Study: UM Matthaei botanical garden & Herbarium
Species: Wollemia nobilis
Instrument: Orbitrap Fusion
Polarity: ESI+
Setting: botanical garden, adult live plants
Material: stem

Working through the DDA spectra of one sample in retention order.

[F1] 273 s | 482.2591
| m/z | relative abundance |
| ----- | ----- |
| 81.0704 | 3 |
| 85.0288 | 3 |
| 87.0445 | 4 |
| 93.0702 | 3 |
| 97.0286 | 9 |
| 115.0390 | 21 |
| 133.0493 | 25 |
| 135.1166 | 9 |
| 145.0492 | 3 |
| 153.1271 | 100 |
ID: C21H40NO11+; most likely C21H36O11 as [M+NH4]+. No structure assigned. Estimated probability 0.98.
Peaks: 153.1271: C10H17O+ | 135.1166: C10H15+ | 133.0493: C5H9O4+ | 115.0390: C5H7O3+ | 97.0286: C5H5O2+ | 87.0445: C4H7O2+
Structure candidates for C21H36O11 [M+NH4]+, most likely first: C=CC1(C)CCC(C(C)(C)OC2OC(COC3OCC(O)(CO)C3O)C(O)C(O)C2O)O1 (13%) | CC1(C)C2CCC(O)(COC3OC(COC4OCC(O)(CO)C4O)C(O)C(O)C3O)C1C2 (4%) | CC1(C)OC2(C)CCC1CC2OC1OC(COC2OCC(O)(CO)C2O)C(O)C(O)C1O (4%) | Linalool oxide D 3-[apiosyl-(1->6)-glucoside], C=CC1(C)CCC(OC2OC(COC3OCC(O)(CO)C3O)C(O)C(O)C2O)C(C)(C)O1 (4%) | none of these (75%)

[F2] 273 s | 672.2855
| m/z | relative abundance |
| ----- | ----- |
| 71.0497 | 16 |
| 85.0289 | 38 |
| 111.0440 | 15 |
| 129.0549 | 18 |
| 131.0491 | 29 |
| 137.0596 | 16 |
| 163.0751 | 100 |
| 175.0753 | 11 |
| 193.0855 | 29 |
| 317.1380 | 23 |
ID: C31H46NO15+; most likely C31H42O15 as [M+NH4]+. No structure assigned. Estimated probability 0.97.
Peaks: 317.1380: C18H21O5+ | 193.0855: C11H13O3+ | 175.0753: C11H11O2+ | 163.0751: C10H11O2+ | 137.0596: C8H9O2+ | 131.0491: C9H7O+ | 129.0549: C6H9O3+ | 111.0440: C6H7O2+ | 85.0289: C4H5O2+ | 71.0497: C4H7O+

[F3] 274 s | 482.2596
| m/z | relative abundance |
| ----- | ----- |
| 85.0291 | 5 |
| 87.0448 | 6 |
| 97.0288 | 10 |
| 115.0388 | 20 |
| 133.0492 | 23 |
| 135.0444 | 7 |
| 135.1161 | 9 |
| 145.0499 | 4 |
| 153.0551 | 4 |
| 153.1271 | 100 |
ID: C21H40NO11+; most likely C21H36O11 as [M+NH4]+. No structure assigned. Estimated probability 0.97.
Peaks: 153.1271: C10H17O+ | 135.1161: C10H15+ | 135.0444: C8H7O2+ | 133.0492: C5H9O4+ | 115.0388: C5H7O3+ | 97.0288: C5H5O2+ | 87.0448: C4H7O2+ | 85.0291: C4H5O2+
Structure candidates for C21H36O11 [M+NH4]+, most likely first: C=CC1(C)CCC(C(C)(C)OC2OC(COC3OCC(O)(CO)C3O)C(O)C(O)C2O)O1 (13%) | CC1(C)C2CCC(O)(COC3OC(COC4OCC(O)(CO)C4O)C(O)C(O)C3O)C1C2 (4%) | CC1(C)OC2(C)CCC1CC2OC1OC(COC2OCC(O)(CO)C2O)C(O)C(O)C1O (4%) | Linalool oxide D 3-[apiosyl-(1->6)-glucoside], C=CC1(C)CCC(OC2OC(COC3OCC(O)(CO)C3O)C(O)C(O)C2O)C(C)(C)O1 (4%) | none of these (75%)

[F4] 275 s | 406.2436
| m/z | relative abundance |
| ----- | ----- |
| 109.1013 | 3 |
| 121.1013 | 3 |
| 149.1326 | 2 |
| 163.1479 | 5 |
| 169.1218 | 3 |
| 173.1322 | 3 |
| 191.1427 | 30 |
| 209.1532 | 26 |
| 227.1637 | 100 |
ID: C19H36NO8+; most likely C19H32O8 as [M+NH4]+. No structure assigned. Estimated probability 0.98.
Peaks: 227.1637: C13H23O3+ loss of C6H13NO5 | 209.1532: C13H21O2+ loss of C6H15NO6 | 191.1427: C13H19O+ | 163.1479: C12H19+

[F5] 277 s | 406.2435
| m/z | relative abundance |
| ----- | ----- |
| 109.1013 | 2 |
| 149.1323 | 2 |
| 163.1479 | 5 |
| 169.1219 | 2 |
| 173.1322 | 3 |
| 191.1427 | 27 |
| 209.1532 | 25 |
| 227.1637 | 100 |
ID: C19H36NO8+; most likely C19H32O8 as [M+NH4]+. No structure assigned. Estimated probability 0.98.
Peaks: 227.1637: C13H23O3+ loss of C6H13NO5 | 209.1532: C13H21O2+ loss of C6H15NO6 | 191.1427: C13H19O+ | 163.1479: C12H19+

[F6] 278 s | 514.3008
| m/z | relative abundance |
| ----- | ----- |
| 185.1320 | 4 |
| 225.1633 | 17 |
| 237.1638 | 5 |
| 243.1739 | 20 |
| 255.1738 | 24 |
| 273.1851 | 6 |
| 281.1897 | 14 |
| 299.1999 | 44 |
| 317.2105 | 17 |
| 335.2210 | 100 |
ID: C26H44NO9+; most likely C26H40O9 as [M+NH4]+. No structure assigned. Estimated probability 0.97.
Peaks: 335.2210: C20H31O4+ loss of C6H13NO5 | 317.2105: C20H29O3+ loss of C6H15NO6 | 281.1897: C20H25O+ | 273.1851: C18H25O2+ | 255.1738: C18H23O+ | 243.1739: C17H23O+ | 237.1638: C18H21+ | 225.1633: C17H21+ | 185.1320: C14H17+

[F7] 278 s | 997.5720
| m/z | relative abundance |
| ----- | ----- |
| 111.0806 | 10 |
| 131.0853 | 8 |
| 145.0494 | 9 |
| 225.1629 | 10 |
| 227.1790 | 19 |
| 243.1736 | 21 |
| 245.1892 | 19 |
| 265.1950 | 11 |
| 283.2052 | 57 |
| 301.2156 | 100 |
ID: Ion formula C52H85O18+; adduct and structure open. Estimated probability 0.97.
Peaks: 301.2156: C20H29O2+ | 283.2052: C20H27O+ | 265.1950: C20H25+ | 245.1892: C17H25O+ | 243.1736: C17H23O+ | 227.1790: C17H23+ | 225.1629: C17H21+ | 145.0494: C6H9O4+ | 131.0853: C10H11+ | 111.0806: C7H11O+

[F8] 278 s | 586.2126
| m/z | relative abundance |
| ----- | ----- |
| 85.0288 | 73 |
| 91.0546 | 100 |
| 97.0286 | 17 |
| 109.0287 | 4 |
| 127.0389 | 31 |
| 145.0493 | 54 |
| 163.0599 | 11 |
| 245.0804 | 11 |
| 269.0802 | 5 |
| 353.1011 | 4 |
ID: C26H36NO14+; most likely C26H32O14 as [M+NH4]+. No structure assigned. Estimated probability 1.00.
Peaks: 269.0802: C16H13O4+ | 245.0804: C14H13O4+ | 163.0599: C6H11O5+ | 145.0493: C6H9O4+ | 127.0389: C6H7O3+ | 109.0287: C6H5O2+ | 97.0286: C5H5O2+ | 91.0546: C7H7+ | 85.0288: C4H5O2+

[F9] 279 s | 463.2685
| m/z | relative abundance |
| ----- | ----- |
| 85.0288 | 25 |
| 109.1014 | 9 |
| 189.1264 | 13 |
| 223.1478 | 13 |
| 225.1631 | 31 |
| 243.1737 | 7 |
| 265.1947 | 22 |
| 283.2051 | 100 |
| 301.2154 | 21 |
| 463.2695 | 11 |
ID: Ion formula C26H39O7+; adduct and structure open. Estimated probability 0.96.
Peaks: 463.2695: C26H39O7+ precursor | 301.2154: C20H29O2+ loss of C6H10O5 | 283.2051: C20H27O+ loss of C6H12O6 | 265.1947: C20H25+ loss of C6H14O7 | 243.1737: C17H23O+ | 225.1631: C17H21+ | 223.1478: C17H19+ | 189.1264: C13H17O+ | 109.1014: C8H13+ | 85.0288: C4H5O2+

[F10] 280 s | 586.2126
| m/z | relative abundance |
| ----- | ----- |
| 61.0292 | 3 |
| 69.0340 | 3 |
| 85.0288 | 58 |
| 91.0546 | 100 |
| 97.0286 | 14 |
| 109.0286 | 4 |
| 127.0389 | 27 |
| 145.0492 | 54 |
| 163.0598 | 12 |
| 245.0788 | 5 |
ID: C26H36NO14+; most likely C26H32O14 as [M+NH4]+. No structure assigned. Estimated probability 1.00.
Peaks: 163.0598: C6H11O5+ | 145.0492: C6H9O4+ | 127.0389: C6H7O3+ | 97.0286: C5H5O2+ | 91.0546: C7H7+ | 85.0288: C4H5O2+

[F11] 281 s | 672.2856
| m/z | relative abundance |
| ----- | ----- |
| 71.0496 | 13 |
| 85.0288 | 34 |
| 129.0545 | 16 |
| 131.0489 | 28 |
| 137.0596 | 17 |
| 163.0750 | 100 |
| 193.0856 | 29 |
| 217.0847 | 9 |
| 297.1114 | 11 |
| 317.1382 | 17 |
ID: C31H46NO15+; most likely C31H42O15 as [M+NH4]+. No structure assigned. Estimated probability 0.98.
Peaks: 317.1382: C18H21O5+ | 297.1114: C18H17O4+ | 217.0847: C13H13O3+ | 193.0856: C11H13O3+ | 163.0750: C10H11O2+ | 137.0596: C8H9O2+ | 131.0489: C9H7O+ | 129.0545: C6H9O3+ | 85.0288: C4H5O2+ | 71.0496: C4H7O+

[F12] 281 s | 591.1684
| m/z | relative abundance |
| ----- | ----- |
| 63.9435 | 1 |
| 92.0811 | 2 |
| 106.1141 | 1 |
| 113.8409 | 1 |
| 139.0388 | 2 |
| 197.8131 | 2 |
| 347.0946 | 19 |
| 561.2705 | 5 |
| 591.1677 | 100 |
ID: Ion formula C26H32NaO14+; adduct and structure open. Estimated probability 0.90.
Peaks: 591.1677: C26H32NaO14+ precursor | 347.0946: C12H20NaO10+ | 139.0388: C7H7O3+
Structure candidates for C26H32O14 [M+Na]+, most likely first: OCC1OC(OCC2OC(Oc3c(O)cc(O)cc3C=Cc3ccc(O)cc3)C(O)C(O)C2O)C(O)C(O)C1O (12%) | none of these (88%)

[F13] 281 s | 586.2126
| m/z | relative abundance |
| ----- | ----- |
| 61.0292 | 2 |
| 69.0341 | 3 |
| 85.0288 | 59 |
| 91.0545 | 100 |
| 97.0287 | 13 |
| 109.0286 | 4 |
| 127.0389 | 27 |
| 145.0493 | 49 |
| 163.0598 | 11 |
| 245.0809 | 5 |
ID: C26H36NO14+; most likely C26H32O14 as [M+NH4]+. No structure assigned. Estimated probability 1.00.
Peaks: 245.0809: C14H13O4+ | 163.0598: C6H11O5+ | 145.0493: C6H9O4+ | 127.0389: C6H7O3+ | 109.0286: C6H5O2+ | 97.0287: C5H5O2+ | 91.0545: C7H7+ | 85.0288: C4H5O2+

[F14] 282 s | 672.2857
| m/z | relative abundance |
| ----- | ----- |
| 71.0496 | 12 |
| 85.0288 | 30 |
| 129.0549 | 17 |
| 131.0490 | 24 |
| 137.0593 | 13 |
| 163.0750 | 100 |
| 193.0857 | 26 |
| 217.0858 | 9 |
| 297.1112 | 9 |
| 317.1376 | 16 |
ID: C31H46NO15+; most likely C31H42O15 as [M+NH4]+. No structure assigned. Estimated probability 0.98.
Peaks: 317.1376: C18H21O5+ | 297.1112: C18H17O4+ | 217.0858: C13H13O3+ | 193.0857: C11H13O3+ | 163.0750: C10H11O2+ | 137.0593: C8H9O2+ | 131.0490: C9H7O+ | 129.0549: C6H9O3+ | 85.0288: C4H5O2+ | 71.0496: C4H7O+

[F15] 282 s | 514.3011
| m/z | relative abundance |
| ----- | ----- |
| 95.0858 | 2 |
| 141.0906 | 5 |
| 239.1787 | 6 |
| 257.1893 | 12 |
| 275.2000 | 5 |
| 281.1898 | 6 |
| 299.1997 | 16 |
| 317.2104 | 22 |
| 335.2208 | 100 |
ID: C26H44NO9+; most likely C26H40O9 as [M+NH4]+. No structure assigned. Estimated probability 0.98.
Peaks: 335.2208: C20H31O4+ loss of C6H13NO5 | 317.2104: C20H29O3+ loss of C6H15NO6 | 281.1898: C20H25O+ | 275.2000: C18H27O2+ | 257.1893: C18H25O+ | 239.1787: C18H23+ | 141.0906: C8H13O2+

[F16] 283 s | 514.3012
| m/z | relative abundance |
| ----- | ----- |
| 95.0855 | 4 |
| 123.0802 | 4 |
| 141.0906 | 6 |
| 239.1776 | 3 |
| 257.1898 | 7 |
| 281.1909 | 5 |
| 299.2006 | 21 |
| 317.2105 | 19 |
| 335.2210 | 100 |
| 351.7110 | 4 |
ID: C26H44NO9+; most likely C26H40O9 as [M+NH4]+. No structure assigned. Estimated probability 0.95.
Peaks: 335.2210: C20H31O4+ loss of C6H13NO5 | 317.2105: C20H29O3+ loss of C6H15NO6 | 281.1909: C20H25O+ | 257.1898: C18H25O+ | 141.0906: C8H13O2+ | 95.0855: C7H11+

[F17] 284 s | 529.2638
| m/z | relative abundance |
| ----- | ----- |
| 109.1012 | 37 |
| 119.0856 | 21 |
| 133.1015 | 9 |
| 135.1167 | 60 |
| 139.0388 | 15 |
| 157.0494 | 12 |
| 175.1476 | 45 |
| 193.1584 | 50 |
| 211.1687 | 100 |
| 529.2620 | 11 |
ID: Ion formula C26H41O11+; adduct and structure open. Estimated probability 0.99.
Peaks: 529.2620: C26H41O11+ precursor | 211.1687: C13H23O2+ | 193.1584: C13H21O+ | 175.1476: C13H19+ | 157.0494: C7H9O4+ | 139.0388: C7H7O3+ | 135.1167: C10H15+ | 133.1015: C10H13+ | 119.0856: C9H11+ | 109.1012: C8H13+

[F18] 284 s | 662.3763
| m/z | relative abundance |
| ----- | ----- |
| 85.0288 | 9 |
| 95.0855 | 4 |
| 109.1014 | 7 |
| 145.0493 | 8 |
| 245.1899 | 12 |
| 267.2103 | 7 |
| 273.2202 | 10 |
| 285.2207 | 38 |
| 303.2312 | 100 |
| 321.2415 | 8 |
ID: C32H56NO13+; most likely C32H52O13 as [M+NH4]+. No structure assigned. Estimated probability 0.97.
Peaks: 321.2415: C20H33O3+ | 303.2312: C20H31O2+ | 285.2207: C20H29O+ | 273.2202: C19H29O+ | 267.2103: C20H27+ | 245.1899: C17H25O+ | 145.0493: C6H9O4+ | 109.1014: C8H13+ | 85.0288: C4H5O2+

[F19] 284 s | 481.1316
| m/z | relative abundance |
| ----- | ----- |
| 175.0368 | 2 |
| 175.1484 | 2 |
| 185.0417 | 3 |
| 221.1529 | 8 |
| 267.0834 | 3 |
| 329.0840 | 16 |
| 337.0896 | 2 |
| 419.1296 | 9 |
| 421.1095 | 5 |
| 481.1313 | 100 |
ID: C20H26NaO12+; most likely C20H26O12 as [M+Na]+. No structure assigned. Class: Saccharolipids. Estimated probability 0.98.
Peaks: 481.1313: C20H26NaO12+ precursor | 421.1095: C18H22NaO10+ loss of C2H4O2 | 419.1296: C19H24NaO9+ loss of CH2O3 | 337.0896: C14H18NaO8+ loss of C6H8O4 | 329.0840: C12H18NaO9+ loss of C8H8O3 | 267.0834: C11H16NaO6+ | 221.1529: C14H21O2+ | 185.0417: C6H10NaO5+ | 175.1484: C13H19+ | 175.0368: C8H8NaO3+
Structure candidates for C20H26O12 [M+Na]+, most likely first: COC(=O)c1ccc(OC2OC(COC(=O)CC(C)(O)CC(=O)O)C(O)C(O)C2O)cc1 (in silico) (9%) | COC(=O)c1ccccc1OC1OC(COC(=O)CC(C)(O)CC(=O)O)C(O)C(O)C1O (in silico) (5%) | none of these (86%)

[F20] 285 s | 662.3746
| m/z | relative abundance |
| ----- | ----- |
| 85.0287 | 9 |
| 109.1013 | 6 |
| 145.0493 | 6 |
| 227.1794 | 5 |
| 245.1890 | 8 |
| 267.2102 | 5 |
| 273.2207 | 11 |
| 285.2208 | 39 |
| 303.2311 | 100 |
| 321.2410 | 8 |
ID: C32H56NO13+; most likely C32H52O13 as [M+NH4]+. No structure assigned. Estimated probability 0.97.
Peaks: 321.2410: C20H33O3+ | 303.2311: C20H31O2+ | 285.2208: C20H29O+ | 273.2207: C19H29O+ | 267.2102: C20H27+ | 245.1890: C17H25O+ | 227.1794: C17H23+ | 145.0493: C6H9O4+ | 109.1013: C8H13+ | 85.0287: C4H5O2+
